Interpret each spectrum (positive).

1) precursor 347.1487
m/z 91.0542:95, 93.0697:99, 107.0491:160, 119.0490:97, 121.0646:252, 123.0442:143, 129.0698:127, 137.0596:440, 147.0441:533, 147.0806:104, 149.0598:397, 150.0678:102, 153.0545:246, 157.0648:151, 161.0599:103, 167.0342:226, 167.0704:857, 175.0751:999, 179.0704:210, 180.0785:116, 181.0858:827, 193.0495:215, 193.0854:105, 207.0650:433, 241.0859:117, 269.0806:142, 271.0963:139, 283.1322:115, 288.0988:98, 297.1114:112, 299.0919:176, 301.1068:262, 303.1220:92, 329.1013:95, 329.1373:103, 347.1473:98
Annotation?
The ion is C19H23O6+. It comes off at 154 s.
Fragment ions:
347.1473: C19H23O6+ precursor
329.1373: C19H21O5+ loss of H2O
303.1220: C17H19O5+ loss of C2H4O
301.1068: C17H17O5+ loss of C2H6O
299.0919: C17H15O5+ loss of C2H8O
297.1114: C18H17O4+ loss of CH6O2
283.1322: C18H19O3+ loss of CH2O2 + H2O
271.0963: C16H15O4+ loss of C3H8O2
269.0806: C16H13O4+ loss of C3H10O2
241.0859: C15H13O3+
207.0650: C11H11O4+
193.0854: C11H13O3+
193.0495: C10H9O4+
181.0858: C10H13O3+
180.0785: C10H12O3+•
179.0704: C10H11O3+
175.0751: C11H11O2+
167.0704: C9H11O3+
167.0342: C8H7O4+
161.0599: C10H9O2+
157.0648: C11H9O+
153.0545: C8H9O3+
150.0678: C9H10O2+•
149.0598: C9H9O2+
147.0806: C10H11O+
147.0441: C9H7O2+
137.0596: C8H9O2+
129.0698: C10H9+
123.0442: C7H7O2+
121.0646: C8H9O+
119.0490: C8H7O+
107.0491: C7H7O+
93.0697: C7H9+
91.0542: C7H7+

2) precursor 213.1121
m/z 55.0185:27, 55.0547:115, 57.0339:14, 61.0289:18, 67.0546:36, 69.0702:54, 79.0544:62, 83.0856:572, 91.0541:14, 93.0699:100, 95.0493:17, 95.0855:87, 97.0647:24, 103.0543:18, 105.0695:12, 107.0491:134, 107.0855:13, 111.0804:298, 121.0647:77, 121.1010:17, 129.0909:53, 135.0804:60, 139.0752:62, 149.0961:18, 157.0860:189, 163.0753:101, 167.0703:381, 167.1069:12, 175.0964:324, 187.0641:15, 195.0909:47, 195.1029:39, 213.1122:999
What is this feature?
The ion is C11H17O4+. It comes off at 161 s.
Fragment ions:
213.1122: C11H17O4+ precursor
175.0964: C8H15O4+ loss of C3H2
167.0703: C9H11O3+ loss of C2H6O
163.0753: C10H11O2+ loss of CH6O2
157.0860: C8H13O3+ loss of C3H4O
139.0752: C8H11O2+ loss of C3H6O2
135.0804: C9H11O+ loss of C2H6O3
129.0909: C7H13O2+ loss of C4H4O2
121.0647: C8H9O+ loss of C3H8O3
111.0804: C7H11O+
107.0491: C7H7O+
97.0647: C6H9O+
95.0855: C7H11+
93.0699: C7H9+
83.0856: C6H11+
79.0544: C6H7+
69.0702: C5H9+
67.0546: C5H7+
55.0547: C4H7+
55.0185: C3H3O+

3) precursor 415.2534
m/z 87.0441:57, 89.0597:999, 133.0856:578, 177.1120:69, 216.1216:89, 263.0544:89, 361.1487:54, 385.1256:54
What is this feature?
Best structure, with high confidence: Nonaethylene glycol, OCCOCCOCCOCCOCCOCCOCCOCCOCCO (C18H38O10, [M+H]+). Class: Organooxygen compounds. It comes off at 160 s.
Possible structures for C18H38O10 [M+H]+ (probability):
Nonaethylene glycol, OCCOCCOCCOCCOCCOCCOCCOCCOCCO 0.91
none of these 0.09
Fragment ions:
177.1120: C8H17O4+ (*CCOCCOCCOCCO)
133.0856: C6H13O3+ (*CCOCCOCCO)
89.0597: C4H9O2+ (*CCOCCO)
87.0441: C4H7O2+

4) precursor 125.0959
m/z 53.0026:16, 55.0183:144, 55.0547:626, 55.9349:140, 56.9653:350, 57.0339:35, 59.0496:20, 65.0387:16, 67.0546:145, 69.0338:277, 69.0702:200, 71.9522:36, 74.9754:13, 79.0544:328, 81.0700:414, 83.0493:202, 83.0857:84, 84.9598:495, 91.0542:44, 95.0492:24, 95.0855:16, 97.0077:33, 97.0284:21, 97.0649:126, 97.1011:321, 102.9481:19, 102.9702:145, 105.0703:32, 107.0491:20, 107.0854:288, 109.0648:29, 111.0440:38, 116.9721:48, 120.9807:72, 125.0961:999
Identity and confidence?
The ion is C8H13O+. May be an in-source fragment. It comes off at 167 s.
Fragment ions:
125.0961: C8H13O+ precursor
109.0648: C7H9O+ loss of CH4
107.0854: C8H11+ loss of H2O
97.1011: C7H13+ loss of CO
97.0649: C6H9O+ loss of C2H4
91.0542: C7H7+ loss of CH6O
83.0857: C6H11+ loss of C2H2O
83.0493: C5H7O+ loss of C3H6
81.0700: C6H9+ loss of C2H4O
79.0544: C6H7+ loss of C2H6O
69.0702: C5H9+ loss of C3H4O
69.0338: C4H5O+ loss of C4H8
67.0546: C5H7+ loss of C3H6O
57.0339: C3H5O+ loss of C5H8
55.0547: C4H7+ loss of C4H6O
55.0183: C3H3O+ loss of C5H10

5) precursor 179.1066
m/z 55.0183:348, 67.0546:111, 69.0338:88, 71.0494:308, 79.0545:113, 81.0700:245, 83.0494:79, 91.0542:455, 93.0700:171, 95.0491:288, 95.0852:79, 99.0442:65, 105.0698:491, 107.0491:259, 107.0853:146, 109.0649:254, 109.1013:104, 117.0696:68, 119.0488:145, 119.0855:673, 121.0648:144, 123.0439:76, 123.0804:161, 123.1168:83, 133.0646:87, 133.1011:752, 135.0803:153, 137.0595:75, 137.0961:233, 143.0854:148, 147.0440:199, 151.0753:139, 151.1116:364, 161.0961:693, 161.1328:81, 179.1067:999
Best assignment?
The ion is C11H15O2+. It comes off at 175 s.
Fragment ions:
179.1067: C11H15O2+ precursor
161.0961: C11H13O+ loss of H2O
151.1116: C10H15O+ loss of CO
151.0753: C9H11O2+ loss of C2H4
143.0854: C11H11+ loss of 2 H2O
137.0961: C9H13O+ loss of C2H2O
137.0595: C8H9O2+ loss of C3H6
135.0803: C9H11O+ loss of C2H4O
133.1011: C10H13+ loss of CH2O2
133.0646: C9H9O+ loss of C2H6O
123.1168: C9H15+ loss of C2O2
123.0804: C8H11O+ loss of C3H4O
123.0439: C7H7O2+ loss of C4H8
121.0648: C8H9O+ loss of C3H6O
119.0855: C9H11+ loss of C2H4O2
119.0488: C8H7O+ loss of C3H8O
117.0696: C9H9+ loss of C2H6O2
109.1013: C8H13+ loss of C3H2O2
109.0649: C7H9O+ loss of C4H6O
107.0853: C8H11+ loss of C3H4O2
107.0491: C7H7O+ loss of C4H8O
105.0698: C8H9+ loss of C3H6O2
99.0442: C5H7O2+ loss of C6H8
95.0852: C7H11+ loss of C4H4O2
95.0491: C6H7O+ loss of C5H8O
93.0700: C7H9+ loss of C4H6O2
91.0542: C7H7+ loss of C4H8O2
83.0494: C5H7O+ loss of C6H8O
81.0700: C6H9+ loss of C5H6O2
79.0545: C6H7+
71.0494: C4H7O+
69.0338: C4H5O+
67.0546: C5H7+
55.0183: C3H3O+

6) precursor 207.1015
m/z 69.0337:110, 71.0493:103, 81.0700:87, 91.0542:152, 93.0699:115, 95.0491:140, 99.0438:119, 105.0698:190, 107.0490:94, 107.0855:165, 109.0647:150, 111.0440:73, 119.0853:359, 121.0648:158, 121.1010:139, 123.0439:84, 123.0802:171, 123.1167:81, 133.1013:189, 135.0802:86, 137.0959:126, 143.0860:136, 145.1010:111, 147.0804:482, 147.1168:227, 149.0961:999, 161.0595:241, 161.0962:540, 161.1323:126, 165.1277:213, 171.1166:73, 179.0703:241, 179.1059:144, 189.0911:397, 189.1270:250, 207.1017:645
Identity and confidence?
The ion is C12H15O3+. It comes off at 155 s.
Fragment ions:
207.1017: C12H15O3+ precursor
189.0911: C12H13O2+ loss of H2O
179.1059: C11H15O2+ loss of CO
179.0703: C10H11O3+ loss of C2H4
161.0962: C11H13O+ loss of CH2O2
161.0595: C10H9O2+ loss of C2H6O
149.0961: C10H13O+ loss of C2H2O2
147.0804: C10H11O+ loss of C2H4O2
145.1010: C11H13+ loss of CH2O3
143.0860: C11H11+ loss of CH2O2 + H2O
137.0959: C9H13O+ loss of C3H2O2
135.0802: C9H11O+ loss of C3H4O2
133.1013: C10H13+ loss of C2H2O3
123.1167: C9H15+ loss of C3O3
123.0802: C8H11O+ loss of C4H4O2
123.0439: C7H7O2+ loss of C5H8O
121.1010: C9H13+ loss of C3H2O3
121.0648: C8H9O+ loss of C4H6O2
119.0853: C9H11+ loss of C3H4O3
111.0440: C6H7O2+ loss of C6H8O
109.0647: C7H9O+ loss of C5H6O2
107.0855: C8H11+
107.0490: C7H7O+
105.0698: C8H9+
99.0438: C5H7O2+
95.0491: C6H7O+
93.0699: C7H9+
91.0542: C7H7+
81.0700: C6H9+
71.0493: C4H7O+
69.0337: C4H5O+

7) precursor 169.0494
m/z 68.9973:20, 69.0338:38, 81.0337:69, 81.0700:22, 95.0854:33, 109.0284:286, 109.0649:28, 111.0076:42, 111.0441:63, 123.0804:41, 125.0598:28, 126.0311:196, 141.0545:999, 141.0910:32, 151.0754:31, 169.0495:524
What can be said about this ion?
Ion C8H9O4+, likely [M+H]+ of C8H8O4; structure open. It comes off at 159 s.
Possible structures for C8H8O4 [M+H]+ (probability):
2,6-Dimethoxyquinone, COC1=CC(=O)C=C(OC)C1=O 0.30
2,5-Dimethoxy-1,4-benzoquinone, COC1=CC(=O)C(OC)=CC1=O 0.17
4,5-dimethoxycyclohexa-3,5-diene-1,2-dione, COC1=CC(=O)C(=O)C=C1OC 0.09
3,5-dimethoxycyclohexa-3,5-diene-1,2-dione, COC1=CC(=O)C(=O)C(OC)=C1 0.05
none of these 0.39
Fragment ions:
169.0495: C8H9O4+ precursor
141.0545: C7H9O3+ loss of CO
126.0311: C6H6O3+•
111.0441: C6H7O2+ loss of C2H2O2
111.0076: C5H3O3+ loss of C3H6O
109.0284: C6H5O2+ loss of C2H4O2
81.0337: C5H5O+ loss of C3H4O3

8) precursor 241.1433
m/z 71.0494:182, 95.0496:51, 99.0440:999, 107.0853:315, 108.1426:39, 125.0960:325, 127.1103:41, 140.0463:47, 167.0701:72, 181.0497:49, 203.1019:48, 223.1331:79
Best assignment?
Ion C13H21O4+, likely [M+H]+ of C13H20O4; structure open. It comes off at 170 s.
Possible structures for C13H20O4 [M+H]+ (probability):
6,6-dimethylundecane-2,5,7,10-tetrone, CC(=O)CCC(=O)C(C)(C)C(=O)CCC(C)=O (in silico) 0.09
tridecane-2,5,9,12-tetrone, CC(=O)CCC(=O)CCCC(=O)CCC(C)=O 0.05
tridecane-2,5,8,12-tetrone, CC(=O)CCCC(=O)CCC(=O)CCC(C)=O 0.03
none of these 0.83
Fragment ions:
223.1331: C13H19O3+ loss of H2O
167.0701: C9H11O3+ loss of C4H10O
125.0960: C8H13O+
107.0853: C8H11+
99.0440: C5H7O2+
95.0496: C6H7O+
71.0494: C4H7O+

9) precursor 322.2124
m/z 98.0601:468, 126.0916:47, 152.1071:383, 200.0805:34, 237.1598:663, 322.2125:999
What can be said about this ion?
Ion C17H28N3O3+, likely [M+H]+ of C17H27N3O3; structure open. It comes off at 153 s.
Fragment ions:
322.2125: C17H28N3O3+ precursor
237.1598: C13H21N2O2+ loss of C4H7NO
152.1071: C9H14NO+
126.0916: C7H12NO+
98.0601: C5H8NO+

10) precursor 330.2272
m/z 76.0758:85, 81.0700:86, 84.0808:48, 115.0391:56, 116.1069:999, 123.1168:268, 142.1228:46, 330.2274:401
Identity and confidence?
Ion C17H32NO5+, likely [M+H]+ of C17H31NO5; structure open. Class: Fatty Acyls. It comes off at 153 s.
Possible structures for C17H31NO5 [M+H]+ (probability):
COCCN1C(C)(C)CC(OC(=O)CCCC(=O)O)CC1(C)C (in silico) 0.09
COCCN1C(C)(C)CC(OC(=O)CCC(=O)OC)CC1(C)C (in silico) 0.06
none of these 0.85
Fragment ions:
330.2274: C17H32NO5+ precursor
142.1228: C8H16NO+
123.1168: C9H15+
116.1069: C6H14NO+
115.0391: C5H7O3+
84.0808: C5H10N+
81.0700: C6H9+
76.0758: C3H10NO+

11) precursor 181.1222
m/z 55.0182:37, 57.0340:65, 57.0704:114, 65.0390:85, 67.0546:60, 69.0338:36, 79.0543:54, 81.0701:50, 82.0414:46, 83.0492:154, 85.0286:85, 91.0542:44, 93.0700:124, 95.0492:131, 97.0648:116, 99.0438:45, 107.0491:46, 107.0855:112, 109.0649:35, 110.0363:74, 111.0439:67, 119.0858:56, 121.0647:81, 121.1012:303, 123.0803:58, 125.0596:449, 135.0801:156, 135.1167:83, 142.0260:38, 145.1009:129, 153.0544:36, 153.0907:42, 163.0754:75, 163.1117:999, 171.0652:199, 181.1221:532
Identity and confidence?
Ion C11H17O2+, likely [M+H]+ of C11H16O2; structure open. It comes off at 158 s.
Possible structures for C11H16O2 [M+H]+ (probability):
Dihydroactinidiolide, CC1(C)CCCC2(C)OC(=O)C=C12 0.28
4-(4-methylpent-3-enyl)-2,3-dihydropyran-6-one, CC(C)=CCCC1=CC(=O)OCC1 0.05
none of these 0.67
Fragment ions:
181.1221: C11H17O2+ precursor
163.1117: C11H15O+ loss of H2O
153.0907: C9H13O2+ loss of C2H4
145.1009: C11H13+ loss of 2 H2O
135.1167: C10H15+ loss of CH2O2
135.0801: C9H11O+ loss of C2H6O
125.0596: C7H9O2+ loss of C4H8
123.0803: C8H11O+ loss of C3H6O
121.1012: C9H13+ loss of C2H4O2
121.0647: C8H9O+ loss of C3H8O
119.0858: C9H11+ loss of C2H6O2
111.0439: C6H7O2+ loss of C5H10
107.0855: C8H11+ loss of C3H6O2
107.0491: C7H7O+ loss of C4H10O
99.0438: C5H7O2+ loss of C6H10
97.0648: C6H9O+ loss of C5H8O
95.0492: C6H7O+ loss of C5H10O
93.0700: C7H9+ loss of C4H8O2
91.0542: C7H7+ loss of C4H10O2
85.0286: C4H5O2+ loss of C7H12
83.0492: C5H7O+ loss of C6H10O
81.0701: C6H9+
79.0543: C6H7+
67.0546: C5H7+
65.0390: C5H5+
57.0704: C4H9+
57.0340: C3H5O+

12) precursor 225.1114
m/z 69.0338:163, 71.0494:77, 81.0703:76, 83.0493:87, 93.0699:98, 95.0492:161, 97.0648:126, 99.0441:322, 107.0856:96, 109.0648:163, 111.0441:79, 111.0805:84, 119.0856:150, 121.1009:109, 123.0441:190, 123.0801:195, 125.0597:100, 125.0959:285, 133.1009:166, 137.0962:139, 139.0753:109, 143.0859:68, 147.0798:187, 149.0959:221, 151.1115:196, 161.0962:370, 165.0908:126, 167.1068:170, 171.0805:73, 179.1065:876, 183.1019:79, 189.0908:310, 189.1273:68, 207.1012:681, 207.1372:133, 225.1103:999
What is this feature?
Unassigned. It comes off at 173 s.

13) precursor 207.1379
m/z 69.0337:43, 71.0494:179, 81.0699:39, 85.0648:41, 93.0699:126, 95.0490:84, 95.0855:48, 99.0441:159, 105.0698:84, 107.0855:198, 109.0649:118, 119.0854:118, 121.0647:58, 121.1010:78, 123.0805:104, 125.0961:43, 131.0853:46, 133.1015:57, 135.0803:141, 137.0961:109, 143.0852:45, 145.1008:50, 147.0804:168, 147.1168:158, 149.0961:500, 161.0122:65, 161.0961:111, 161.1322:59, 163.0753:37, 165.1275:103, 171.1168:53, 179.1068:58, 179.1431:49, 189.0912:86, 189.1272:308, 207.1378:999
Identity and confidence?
The ion is C13H19O2+. It comes off at 164 s.
Fragment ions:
207.1378: C13H19O2+ precursor
189.1272: C13H17O+ loss of H2O
179.1431: C12H19O+ loss of CO
179.1068: C11H15O2+ loss of C2H4
171.1168: C13H15+ loss of 2 H2O
165.1275: C11H17O+ loss of C2H2O
163.0753: C10H11O2+ loss of C3H8
161.1322: C12H17+ loss of CH2O2
161.0961: C11H13O+ loss of C2H6O
149.0961: C10H13O+ loss of C3H6O
147.1168: C11H15+ loss of C2H4O2
147.0804: C10H11O+ loss of C3H8O
145.1008: C11H13+ loss of C2H6O2
143.0852: C11H11+ loss of C2H8O2
137.0961: C9H13O+ loss of C4H6O
135.0803: C9H11O+ loss of C4H8O
133.1015: C10H13+ loss of C3H6O2
131.0853: C10H11+ loss of C3H8O2
125.0961: C8H13O+ loss of C5H6O
123.0805: C8H11O+ loss of C5H8O
121.1010: C9H13+ loss of C4H6O2
121.0647: C8H9O+ loss of C5H10O
119.0854: C9H11+ loss of C4H8O2
109.0649: C7H9O+ loss of C6H10O
107.0855: C8H11+
105.0698: C8H9+
99.0441: C5H7O2+
95.0855: C7H11+
95.0490: C6H7O+
93.0699: C7H9+
85.0648: C5H9O+
81.0699: C6H9+
71.0494: C4H7O+
69.0337: C4H5O+

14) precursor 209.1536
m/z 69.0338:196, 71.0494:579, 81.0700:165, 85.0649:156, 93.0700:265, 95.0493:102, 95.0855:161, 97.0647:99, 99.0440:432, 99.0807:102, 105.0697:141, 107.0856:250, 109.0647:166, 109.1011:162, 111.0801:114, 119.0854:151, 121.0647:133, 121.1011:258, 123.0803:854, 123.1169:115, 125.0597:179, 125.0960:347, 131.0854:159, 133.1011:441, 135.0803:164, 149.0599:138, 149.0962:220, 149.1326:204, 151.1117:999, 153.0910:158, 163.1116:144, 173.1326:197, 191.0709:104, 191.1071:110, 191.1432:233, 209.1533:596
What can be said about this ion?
The ion is C13H21O2+. It comes off at 163 s.
Fragment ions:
209.1533: C13H21O2+ precursor
191.1432: C13H19O+ loss of H2O
173.1326: C13H17+ loss of 2 H2O
163.1116: C11H15O+ loss of C2H6O
153.0910: C9H13O2+ loss of C4H8
151.1117: C10H15O+ loss of C3H6O
149.1326: C11H17+ loss of C2H4O2
149.0962: C10H13O+ loss of C3H8O
135.0803: C9H11O+ loss of C4H10O
133.1011: C10H13+ loss of C3H8O2
131.0854: C10H11+ loss of C3H10O2
125.0960: C8H13O+ loss of C5H8O
125.0597: C7H9O2+ loss of C6H12
123.1169: C9H15+ loss of C4H6O2
123.0803: C8H11O+ loss of C5H10O
121.1011: C9H13+ loss of C4H8O2
121.0647: C8H9O+ loss of C5H12O
119.0854: C9H11+ loss of C4H10O2
111.0801: C7H11O+ loss of C6H10O
109.1011: C8H13+
109.0647: C7H9O+
107.0856: C8H11+
105.0697: C8H9+
99.0807: C6H11O+
99.0440: C5H7O2+
97.0647: C6H9O+
95.0855: C7H11+
95.0493: C6H7O+
93.0700: C7H9+
85.0649: C5H9O+
81.0700: C6H9+
71.0494: C4H7O+
69.0338: C4H5O+

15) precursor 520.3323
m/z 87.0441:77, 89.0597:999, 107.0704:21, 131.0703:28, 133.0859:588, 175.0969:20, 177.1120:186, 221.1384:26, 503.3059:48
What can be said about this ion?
Neutral formula C22H46O12 ([M+NH4]+); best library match undecaethylene glycol, SMILES OCCOCCOCCOCCOCCOCCOCCOCCOCCOCCOCCO. Isomers are not excluded. (Organic oxygen compounds / Organooxygen compounds). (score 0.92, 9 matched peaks). It comes off at 172 s.
Fragment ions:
503.3059: C22H47O12+ loss of NH3
221.1384: C10H21O5+ (*CCOCCOCCOCCOCCO)
177.1120: C8H17O4+ (*CCOCCOCCOCCO)
175.0969: C8H15O4+
133.0859: C6H13O3+ (*CCOCCOCCO)
131.0703: C6H11O3+
89.0597: C4H9O2+ (*CCOCCO)
87.0441: C4H7O2+

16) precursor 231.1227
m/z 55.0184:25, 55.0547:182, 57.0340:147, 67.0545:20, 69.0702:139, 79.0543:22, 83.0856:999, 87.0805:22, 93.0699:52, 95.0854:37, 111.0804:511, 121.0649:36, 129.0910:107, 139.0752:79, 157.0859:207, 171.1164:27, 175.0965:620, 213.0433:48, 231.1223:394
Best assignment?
The ion is C11H19O5+. It comes off at 162 s.
Possible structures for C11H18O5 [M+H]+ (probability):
8-(oxiran-2-ylmethoxy)-8-oxooctanoic acid, O=C(O)CCCCCCC(=O)OCC1CO1 0.24
O=C1CCCCCCC(=O)OC(CO)CO1 (in silico) 0.03
none of these 0.73
Fragment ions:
231.1223: C11H19O5+ precursor
175.0965: C8H15O4+ loss of C3H4O
157.0859: C8H13O3+ loss of C3H6O2
139.0752: C8H11O2+ loss of C3H8O3
129.0910: C7H13O2+
111.0804: C7H11O+
93.0699: C7H9+
83.0856: C6H11+
69.0702: C5H9+
57.0340: C3H5O+
55.0547: C4H7+

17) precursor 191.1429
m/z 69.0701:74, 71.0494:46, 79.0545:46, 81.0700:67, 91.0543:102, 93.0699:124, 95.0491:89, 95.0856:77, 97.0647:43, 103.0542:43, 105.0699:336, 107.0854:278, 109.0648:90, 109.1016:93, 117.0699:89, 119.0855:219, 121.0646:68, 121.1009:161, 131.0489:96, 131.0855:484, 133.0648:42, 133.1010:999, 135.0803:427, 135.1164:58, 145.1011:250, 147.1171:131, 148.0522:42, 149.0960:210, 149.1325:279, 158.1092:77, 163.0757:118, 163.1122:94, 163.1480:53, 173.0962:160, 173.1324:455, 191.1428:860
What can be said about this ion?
The ion is C13H19O+. It comes off at 169 s.
Fragment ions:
191.1428: C13H19O+ precursor
173.1324: C13H17+ loss of H2O
163.1480: C12H19+ loss of CO
163.1122: C11H15O+ loss of C2H4
149.1325: C11H17+ loss of C2H2O
149.0960: C10H13O+ loss of C3H6
147.1171: C11H15+ loss of C2H4O
145.1011: C11H13+ loss of C2H6O
135.1164: C10H15+ loss of C3H4O
135.0803: C9H11O+ loss of C4H8
133.1010: C10H13+ loss of C3H6O
133.0648: C9H9O+ loss of C4H10
131.0855: C10H11+ loss of C3H8O
121.1009: C9H13+ loss of C4H6O
121.0646: C8H9O+ loss of C5H10
119.0855: C9H11+ loss of C4H8O
117.0699: C9H9+ loss of C4H10O
109.1016: C8H13+ loss of C5H6O
109.0648: C7H9O+ loss of C6H10
107.0854: C8H11+ loss of C5H8O
105.0699: C8H9+ loss of C5H10O
103.0542: C8H7+ loss of C5H12O
97.0647: C6H9O+ loss of C7H10
95.0856: C7H11+ loss of C6H8O
95.0491: C6H7O+ loss of C7H12
93.0699: C7H9+ loss of C6H10O
91.0543: C7H7+
81.0700: C6H9+
79.0545: C6H7+
71.0494: C4H7O+
69.0701: C5H9+

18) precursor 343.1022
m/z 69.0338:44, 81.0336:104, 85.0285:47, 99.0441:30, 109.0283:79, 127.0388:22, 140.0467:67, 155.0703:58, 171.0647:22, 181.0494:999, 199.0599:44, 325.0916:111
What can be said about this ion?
The ion is C15H19O9+. Class: Tannins. It comes off at 171 s.
Fragment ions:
325.0916: C15H17O8+ loss of H2O
199.0599: C9H11O5+
181.0494: C9H9O4+
155.0703: C8H11O3+
109.0283: C6H5O2+
85.0285: C4H5O2+
81.0336: C5H5O+
69.0338: C4H5O+

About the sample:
Mass spectrometer: Q Exactive
Run type: blank
Method: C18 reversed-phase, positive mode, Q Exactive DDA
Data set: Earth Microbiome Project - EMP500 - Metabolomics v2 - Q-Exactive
